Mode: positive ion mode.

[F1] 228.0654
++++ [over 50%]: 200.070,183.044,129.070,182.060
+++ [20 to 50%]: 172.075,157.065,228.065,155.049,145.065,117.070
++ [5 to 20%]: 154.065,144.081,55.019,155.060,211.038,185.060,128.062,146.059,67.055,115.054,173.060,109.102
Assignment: Likely formula C13H9NO3 ([M+H]+, ion C13H10NO3+). (p = 0.89). CE 27.5.
Peaks: 55.019: C3H3O+; 115.054: C9H7+; 128.062: C10H8+•; 129.070: C10H9+; 144.081: C10H10N+; 145.065: C10H9O+; 146.059: C9H8NO+; 154.065: C11H8N+; 155.049: C11H7O+; 157.065: C11H9O+; 172.075: C11H10NO+; 173.060: C11H9O2+; 182.060: C12H8NO+; 183.044: C12H7O2+; 185.060: C12H9O2+; 200.070: C12H10NO2+; 211.038: C13H7O3+; 228.065: C13H10NO3+ precursor

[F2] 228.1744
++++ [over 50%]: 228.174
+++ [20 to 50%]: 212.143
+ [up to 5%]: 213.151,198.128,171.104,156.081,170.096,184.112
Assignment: Likely formula C16H21N ([M+H]+, ion C16H22N+). (p = 0.95). CE 27.5.
Peaks: 156.081: C11H10N+; 170.096: C12H12N+; 184.112: C13H14N+; 198.128: C14H16N+; 212.143: C15H18N+; 213.151: C15H19N+•; 228.174: C16H22N+ precursor

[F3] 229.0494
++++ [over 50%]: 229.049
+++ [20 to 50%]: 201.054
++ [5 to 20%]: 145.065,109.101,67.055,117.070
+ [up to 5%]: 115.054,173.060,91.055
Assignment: Likely formula C13H8O4 ([M+H]+, ion C13H9O4+). (p = 0.94). CE 27.5.
Peaks: 115.054: C9H7+; 145.065: C10H9O+; 173.060: C11H9O2+; 201.054: C12H9O3+; 229.049: C13H9O4+ precursor
Candidates for C13H8O4 [M+H]+, with the chance of each: 7-hydroxy-3-methylbenzo[g][1]benzofuran-4,5-dione, Cc1coc2c1C(=O)C(=O)c1cc(O)ccc1-2, p=0.29; 9-hydroxy-3-methylbenzo[g][1]benzofuran-4,5-dione, Cc1coc2c1C(=O)C(=O)c1cccc(O)c1-2, p=0.25; 9-hydroxy-2-methylbenzo[g][1]benzofuran-4,5-dione, Cc1cc2c(o1)-c1c(O)cccc1C(=O)C2=O, p=0.06; Cc1cc2c(o1)-c1cccc(O)c1C(=O)C2=O (in silico), p=0.03; Cc1coc2c1C(=O)C(=O)c1c(O)cccc1-2 (in silico), p=0.03; something else, p=0.34

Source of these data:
Species named by the depositors: Clematis chinensis
Acquired on: Q Exactive
Project: Reference metabolome of Clematis chinensis, several tissues, redundant spectra removed
